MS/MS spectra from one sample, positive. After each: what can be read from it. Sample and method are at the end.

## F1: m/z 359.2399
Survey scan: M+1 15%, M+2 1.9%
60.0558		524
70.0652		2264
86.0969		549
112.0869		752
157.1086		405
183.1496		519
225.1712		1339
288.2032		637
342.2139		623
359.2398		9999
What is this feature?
Likely formula C15H30N6O4 ([M+H]+, ion C15H31N6O4+). (p = 0.98). Observed at 7.8 min. Energy setting: 30.
Chance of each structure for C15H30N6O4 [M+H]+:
- 0.16 Arg-Leu-Ala, CC(C)CC(NC(=O)C(N)CCCN=C(N)N)C(=O)NC(C)C(=O)O
- 0.09 Arg-Ile-Ala, CCC(C)C(NC(=O)C(N)CCCN=C(N)N)C(=O)NC(C)C(=O)O
- 0.75 not listed
Peak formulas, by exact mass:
- 70.0652 = C4H8N+
- 86.0969 = C5H12N+
- 112.0869 = C5H10N3+
- 157.1086 = C6H13N4O+
- 183.1496 = C10H19N2O+
- 225.1712 = C11H21N4O+
- 288.2032 = C12H26N5O3+ (loss of C3H5NO)
- 342.2139 = C15H28N5O4+ (loss of NH3)
- 359.2398 = precursor

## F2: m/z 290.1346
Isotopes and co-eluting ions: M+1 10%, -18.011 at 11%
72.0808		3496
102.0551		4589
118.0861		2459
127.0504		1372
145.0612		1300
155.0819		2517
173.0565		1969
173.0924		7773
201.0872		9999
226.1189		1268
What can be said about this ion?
Likely formula C11H19N3O6 ([M+H]+, ion C11H20N3O6+). (p = 1.00). Observed at 7.8 min. Energy setting: 30.
Peak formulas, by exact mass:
- 72.0808 = C4H10N+
- 102.0551 = C4H8NO2+
- 118.0861 = C5H12NO2+
- 127.0504 = C5H7N2O2+
- 145.0612 = C5H9N2O3+
- 155.0819 = C7H11N2O2+
- 173.0565 = C6H9N2O4+
- 173.0924 = C7H13N2O3+
- 201.0872 = C8H13N2O4+ (loss of C3H7NO2)
- 226.1189 = C10H16N3O3+ (loss of CH2O2 + H2O)

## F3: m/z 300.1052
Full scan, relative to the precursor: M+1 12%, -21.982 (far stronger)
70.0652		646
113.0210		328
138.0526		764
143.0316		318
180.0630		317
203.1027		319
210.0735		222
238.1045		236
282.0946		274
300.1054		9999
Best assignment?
Likely formula C11H19NO7 ([M+Na]+, ion C11H19NNaO7+). (p = 0.99). Observed at 7.8 min. Energy setting: 30.
Chance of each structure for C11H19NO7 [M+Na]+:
- 0.11 O=C(CN1CCCC1C(=O)O)C(O)C(O)C(O)CO
- 0.09 O=C(O)C1CCCN1C1C(O)OC(CO)C(O)C1O
- 0.04 N-(1-Deoxy-1-fructosyl)proline, O=C(O)C1CCCN1CC1(O)OC(CO)C(O)C1O
- 0.04 O=C(O)C1CCCN1C1(CO)OC(CO)C(O)C1O
- 0.72 not listed
Peak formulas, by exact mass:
- 70.0652 = C4H8N+
- 113.0210 = C3H6NaO3+
- 138.0526 = C5H9NNaO2+
- 143.0316 = C4H8NaO4+
- 180.0630 = C7H11NNaO3+
- 210.0735 = C8H13NNaO4+ (loss of C3H6O3)
- 238.1045 = C10H17NNaO4+ (loss of CH2O3)
- 282.0946 = C11H17NNaO6+ (loss of H2O)
- 300.1054 = precursor

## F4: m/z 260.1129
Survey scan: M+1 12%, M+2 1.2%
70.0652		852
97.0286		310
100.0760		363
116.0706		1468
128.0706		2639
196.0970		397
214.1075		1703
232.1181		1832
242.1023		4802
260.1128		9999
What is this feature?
The ion is C11H18NO6+. (p = 1.00). Observed at 7.7 min. Energy setting: 30.
Peak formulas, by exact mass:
- 70.0652 = C4H8N+
- 97.0286 = C5H5O2+
- 100.0760 = C5H10NO+
- 116.0706 = C5H10NO2+
- 128.0706 = C6H10NO2+
- 196.0970 = C10H14NO3+ (loss of CH2O2 + H2O)
- 214.1075 = C10H16NO4+ (loss of CH2O2)
- 232.1181 = C10H18NO5+ (loss of CO)
- 242.1023 = C11H16NO5+ (loss of H2O)
- 260.1128 = precursor

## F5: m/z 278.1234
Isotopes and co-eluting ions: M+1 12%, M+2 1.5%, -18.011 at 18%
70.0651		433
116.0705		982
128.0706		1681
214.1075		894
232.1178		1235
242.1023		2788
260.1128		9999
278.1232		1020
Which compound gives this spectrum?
Likely formula C11H19NO7 ([M+H]+, ion C11H20NO7+). (p = 0.99). Observed at 7.7 min. Energy setting: 30.
Chance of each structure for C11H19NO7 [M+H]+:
- 0.14 N-(1-Deoxy-1-fructosyl)proline, O=C(O)C1CCCN1CC1(O)OC(CO)C(O)C1O
- 0.14 O=C(O)C1CCCN1CC1(O)OCC(O)C(O)C1O
- 0.04 O=C(OCC1OC(O)C(O)C(O)C1O)C1CCCN1
- 0.04 O=CC(O)C(O)C(O)C(O)CN1CCCC1C(=O)O (in silico)
- 0.64 not listed
Peak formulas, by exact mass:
- 70.0651 = C4H8N+
- 116.0705 = C5H10NO2+
- 128.0706 = C6H10NO2+
- 214.1075 = C10H16NO4+ (loss of CH2O2 + H2O)
- 232.1178 = C10H18NO5+ (loss of CH2O2)
- 242.1023 = C11H16NO5+ (loss of 2 H2O)
- 260.1128 = C11H18NO6+ (loss of H2O)
- 278.1232 = precursor

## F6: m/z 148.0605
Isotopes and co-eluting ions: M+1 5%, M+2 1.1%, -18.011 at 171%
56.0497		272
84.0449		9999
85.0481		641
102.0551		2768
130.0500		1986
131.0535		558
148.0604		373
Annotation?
Putatively glutamic acid (C5H9NO4, [M+H]+): NC(CCC(=O)O)C(=O)O Regioisomers cannot be ruled out by MS2. Observed at 7.8 min. Energy setting: 30.
Peak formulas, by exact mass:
- 56.0497 = C3H6N+ (loss of C2H4O4)
- 84.0449 = C4H6NO+ (loss of CH2O2 + H2O)
- 102.0551 = C4H8NO2+ (loss of CH2O2)
- 130.0500 = C5H8NO3+ (loss of H2O)
- 148.0604 = precursor

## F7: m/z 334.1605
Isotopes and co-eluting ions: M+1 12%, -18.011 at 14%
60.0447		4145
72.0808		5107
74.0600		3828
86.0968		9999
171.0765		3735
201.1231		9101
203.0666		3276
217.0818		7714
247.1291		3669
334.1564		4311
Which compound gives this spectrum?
Likely formula C13H23N3O7 ([M+H]+, ion C13H24N3O7+). (p = 0.95). Observed at 7.8 min. Energy setting: 30.
Peak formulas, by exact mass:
- 60.0447 = C2H6NO+
- 72.0808 = C4H10N+
- 74.0600 = C3H8NO+
- 86.0968 = C5H12N+
- 171.0765 = C7H11N2O3+
- 201.1231 = C9H17N2O3+
- 203.0666 = C7H11N2O5+
- 217.0818 = C8H13N2O5+
- 247.1291 = C10H19N2O5+ (loss of C3H5NO2)

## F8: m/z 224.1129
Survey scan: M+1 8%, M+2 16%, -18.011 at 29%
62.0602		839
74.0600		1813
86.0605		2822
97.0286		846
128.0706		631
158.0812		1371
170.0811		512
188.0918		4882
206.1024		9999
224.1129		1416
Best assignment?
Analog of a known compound (CC(NC(C=O)C(O)C(O)C(O)CO)C(O)O); mass difference -30.0106, -CH2O. So [M+H]+ of C8H17NO6. Observed at 7.7 min. Energy setting: 30.
Peak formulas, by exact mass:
- 62.0602 = C2H8NO+
- 74.0600 = C3H8NO+
- 86.0605 = C4H8NO+
- 97.0286 = C5H5O2+
- 128.0706 = C6H10NO2+ (loss of C2H8O4)
- 158.0812 = C7H12NO3+ (loss of CH6O3)
- 170.0811 = C8H12NO3+ (loss of 3 H2O)
- 188.0918 = C8H14NO4+ (loss of 2 H2O)
- 206.1024 = C8H16NO5+ (loss of H2O)
- 224.1129 = precursor

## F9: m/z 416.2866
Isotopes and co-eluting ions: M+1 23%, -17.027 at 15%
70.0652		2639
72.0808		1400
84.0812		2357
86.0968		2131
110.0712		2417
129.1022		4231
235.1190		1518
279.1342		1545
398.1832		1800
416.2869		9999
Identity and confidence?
Likely formula C19H37N5O5 ([M+H]+, ion C19H38N5O5+). (p = 0.94). Observed at 7.7 min. Energy setting: 30.
Peak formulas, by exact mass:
- 70.0652 = C4H8N+
- 72.0808 = C4H10N+
- 84.0812 = C5H10N+
- 86.0968 = C5H12N+
- 110.0712 = C5H8N3+
- 129.1022 = C6H13N2O+
- 416.2869 = precursor

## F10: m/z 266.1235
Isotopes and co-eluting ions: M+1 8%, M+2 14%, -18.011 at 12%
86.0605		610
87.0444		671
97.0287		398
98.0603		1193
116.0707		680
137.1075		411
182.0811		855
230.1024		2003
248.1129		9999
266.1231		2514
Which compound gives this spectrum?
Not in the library, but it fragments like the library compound (O=CC(NCC(O)CO)C(O)C(O)C(O)CO) offset by +12.0000 = +C. So [M+H]+ of C10H19NO7. Treat the relationship as a lead only. Observed at 7.8 min. Energy setting: 30.
Peak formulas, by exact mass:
- 86.0605 = C4H8NO+
- 97.0287 = C5H5O2+
- 98.0603 = C5H8NO+
- 116.0707 = C5H10NO2+
- 182.0811 = C9H12NO3+ (loss of CH8O4)
- 230.1024 = C10H16NO5+ (loss of 2 H2O)
- 248.1129 = C10H18NO6+ (loss of H2O)
- 266.1231 = precursor

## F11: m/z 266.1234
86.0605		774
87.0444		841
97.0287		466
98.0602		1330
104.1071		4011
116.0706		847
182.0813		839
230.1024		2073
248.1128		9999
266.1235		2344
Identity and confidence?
Likely formula C10H19NO7 ([M+H]+, ion C10H20NO7+). (p = 0.97). Observed at 7.7 min. Energy setting: 30.
Chance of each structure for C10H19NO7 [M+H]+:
- 0.30 1-[(3-carboxypropyl)amino]-1-deoxy-fructofuranose, O=C(O)CCCNCC1(O)OC(CO)C(O)C1O
- 0.09 O=C(O)CCCNCC1(O)OCC(O)C(O)C1O
- 0.06 O=C(O)CCCNC1C(O)OC(CO)C(O)C1O
- 0.04 O=C(O)CCCNCC(=O)C(O)C(O)C(O)CO
- 0.03 O=C(O)CCCNCC1OC(O)(CO)C(O)C1O
- 0.48 not listed
Peak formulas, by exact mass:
- 86.0605 = C4H8NO+
- 87.0444 = C4H7O2+
- 97.0287 = C5H5O2+
- 98.0602 = C5H8NO+
- 104.1071 = C5H14NO+
- 116.0706 = C5H10NO2+
- 182.0813 = C9H12NO3+ (loss of CH8O4)
- 230.1024 = C10H16NO5+ (loss of 2 H2O)
- 248.1128 = C10H18NO6+ (loss of H2O)
- 266.1235 = precursor

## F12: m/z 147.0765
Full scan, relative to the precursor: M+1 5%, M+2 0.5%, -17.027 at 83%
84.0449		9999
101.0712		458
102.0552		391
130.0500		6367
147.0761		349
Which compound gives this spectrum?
Best structure, with high confidence: Glutamine, NC(=O)CCC(N)C(=O)O (C5H10N2O3, [M+H]+). Class: Carboxylic acids and derivatives. (p = 0.91). Observed at 7.8 min. Energy setting: 30.
Chance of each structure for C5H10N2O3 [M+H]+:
- 0.91 Glutamine, NC(=O)CCC(N)C(=O)O
- 0.09 not listed
Peak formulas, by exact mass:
- 84.0449 = C4H6NO+ (loss of CH5NO2)
- 101.0712 = C4H9N2O+ (loss of CH2O2)
- 130.0500 = C5H8NO3+ (loss of NH3)
- 147.0761 = precursor

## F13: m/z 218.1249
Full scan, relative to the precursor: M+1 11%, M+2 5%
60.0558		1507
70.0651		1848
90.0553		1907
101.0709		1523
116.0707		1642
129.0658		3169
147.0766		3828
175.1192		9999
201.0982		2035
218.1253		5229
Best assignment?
Likely formula C7H15N5O3 ([M+H]+, ion C7H16N5O3+). (p = 0.94). Observed at 7.7 min. Energy setting: 30.
Chance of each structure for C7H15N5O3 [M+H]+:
- 0.49 NC(=O)NC(CCCN=C(N)N)C(=O)O
- 0.51 not listed
Peak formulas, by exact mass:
- 70.0651 = C4H8N+
- 90.0553 = C3H8NO2+
- 101.0709 = C4H9N2O+
- 116.0707 = C5H10NO2+
- 129.0658 = C5H9N2O2+ (loss of C2H7N3O)
- 147.0766 = C5H11N2O3+ (loss of C2H5N3)
- 175.1192 = C6H15N4O2+ (loss of HNCO)
- 201.0982 = C7H13N4O3+ (loss of NH3)
- 218.1253 = precursor

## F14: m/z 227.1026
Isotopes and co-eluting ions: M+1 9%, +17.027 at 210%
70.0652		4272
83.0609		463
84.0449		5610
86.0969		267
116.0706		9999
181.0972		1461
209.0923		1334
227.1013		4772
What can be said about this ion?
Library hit: PyroGlu-Pro; C10H14N2O4; [M+H]+; O=C1CCC(C(=O)N2CCCC2C(=O)O)N1. A positional isomer or stereoisomer could give the same spectrum. Observed at 7.8 min. Energy setting: 30.
Peak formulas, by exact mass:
- 70.0652 = C4H8N+ pyrrolinium (proline/pyrrolidine immonium)
- 84.0449 = C4H6NO+ from *C1CCC(=O)N1
- 116.0706 = C5H10NO2+
- 181.0972 = C9H13N2O2+ (loss of CH2O2)
- 209.0923 = C10H13N2O3+ (loss of H2O)
- 227.1013 = precursor

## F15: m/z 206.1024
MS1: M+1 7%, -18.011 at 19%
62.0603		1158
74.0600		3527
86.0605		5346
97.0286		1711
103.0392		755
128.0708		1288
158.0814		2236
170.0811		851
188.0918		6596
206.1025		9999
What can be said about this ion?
The ion is C8H16NO5+. (p = 0.99). Observed at 7.7 min. Energy setting: 30.
Peak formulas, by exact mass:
- 62.0603 = C2H8NO+
- 74.0600 = C3H8NO+
- 86.0605 = C4H8NO+
- 97.0286 = C5H5O2+
- 103.0392 = C4H7O3+
- 128.0708 = C6H10NO2+ (loss of C2H6O3)
- 158.0814 = C7H12NO3+ (loss of CH4O2)
- 170.0811 = C8H12NO3+ (loss of 2 H2O)
- 188.0918 = C8H14NO4+ (loss of H2O)
- 206.1025 = precursor

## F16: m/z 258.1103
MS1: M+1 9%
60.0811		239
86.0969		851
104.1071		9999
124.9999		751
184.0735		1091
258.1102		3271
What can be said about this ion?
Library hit: Glycero-3-phosphocholine; C8H20NO6P; [M+H]+; [O-]P(=O)(OCC[N+](C)(C)C)OCC(O)CO. Observed at 7.7 min. Energy setting: 30.
Peak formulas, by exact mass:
- 60.0811 = C3H10N+
- 86.0969 = C5H12N+
- 104.1071 = C5H14NO+
- 124.9999 = C2H6O4P+
- 184.0735 = C5H15NO4P+ (loss of C3H6O2)
- 258.1102 = precursor

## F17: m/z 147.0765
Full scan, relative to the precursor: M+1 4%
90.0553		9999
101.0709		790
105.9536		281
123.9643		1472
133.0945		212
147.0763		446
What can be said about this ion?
The ion is C5H11N2O3+. (p = 1.00). Observed at 7.7 min. Energy setting: 30.
Peak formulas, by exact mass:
- 90.0553 = C3H8NO2+ (loss of C2H3NO)
- 101.0709 = C4H9N2O+ (loss of CH2O2)
- 147.0763 = precursor

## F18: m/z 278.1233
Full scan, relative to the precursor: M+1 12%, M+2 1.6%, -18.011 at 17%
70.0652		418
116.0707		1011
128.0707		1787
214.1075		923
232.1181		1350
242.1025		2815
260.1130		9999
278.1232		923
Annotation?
Likely formula C11H19NO7 ([M+H]+, ion C11H20NO7+). (p = 0.99). Observed at 7.8 min. Energy setting: 30.
Chance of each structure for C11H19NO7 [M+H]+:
- 0.14 N-(1-Deoxy-1-fructosyl)proline, O=C(O)C1CCCN1CC1(O)OC(CO)C(O)C1O
- 0.14 O=C(O)C1CCCN1CC1(O)OCC(O)C(O)C1O
- 0.04 O=C(OCC1OC(O)C(O)C(O)C1O)C1CCCN1
- 0.04 O=CC(O)C(O)C(O)C(O)CN1CCCC1C(=O)O (in silico)
- 0.64 not listed
Peak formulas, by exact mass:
- 70.0652 = C4H8N+
- 116.0707 = C5H10NO2+
- 128.0707 = C6H10NO2+
- 214.1075 = C10H16NO4+ (loss of CH2O2 + H2O)
- 232.1181 = C10H18NO5+ (loss of CH2O2)
- 242.1025 = C11H16NO5+ (loss of 2 H2O)
- 260.1130 = C11H18NO6+ (loss of H2O)
- 278.1232 = precursor

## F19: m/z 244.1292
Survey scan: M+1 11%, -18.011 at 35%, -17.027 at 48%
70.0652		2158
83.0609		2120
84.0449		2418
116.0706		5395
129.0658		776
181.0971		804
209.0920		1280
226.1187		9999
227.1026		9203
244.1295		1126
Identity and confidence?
The ion is C10H18N3O4+. Class: Carboxylic acids and derivatives. (p = 1.00). Observed at 7.8 min. Energy setting: 30.
Peak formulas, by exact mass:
- 70.0652 = C4H8N+
- 83.0609 = C4H7N2+
- 84.0449 = C4H6NO+
- 116.0706 = C5H10NO2+
- 129.0658 = C5H9N2O2+
- 181.0971 = C9H13N2O2+ (loss of CH5NO2)
- 209.0920 = C10H13N2O3+ (loss of H2O + NH3)
- 226.1187 = C10H16N3O3+ (loss of H2O)
- 227.1026 = C10H15N2O4+ (loss of NH3)
- 244.1295 = precursor

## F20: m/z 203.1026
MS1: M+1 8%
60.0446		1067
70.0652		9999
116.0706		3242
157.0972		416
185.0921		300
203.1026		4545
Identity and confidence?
The ion is C8H15N2O4+. (p = 1.00). Observed at 7.7 min. Energy setting: 30.
Peak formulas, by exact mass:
- 60.0446 = C2H6NO+
- 70.0652 = C4H8N+
- 116.0706 = C5H10NO2+ (loss of C3H5NO2)
- 157.0972 = C7H13N2O2+ (loss of CH2O2)
- 203.1026 = precursor

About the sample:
Instrument: Thermo Q Exactive HF hybrid Orbitrap
Study design: Mice of the genetically resistant CBA/J strain were switched for two days to a free L-amino acid diet, a casein diet or vivarium chow, without infection. Small intestinal content metabolomics asks how dietary amino acids change the gut metabolome that supports Salmonella Typhimurium colonization.
Run details: run type: pooled QC; material: Feces; chromatography: HILIC; XBridge BEH Amide (100 x 2.1mm,2.5um)
Study: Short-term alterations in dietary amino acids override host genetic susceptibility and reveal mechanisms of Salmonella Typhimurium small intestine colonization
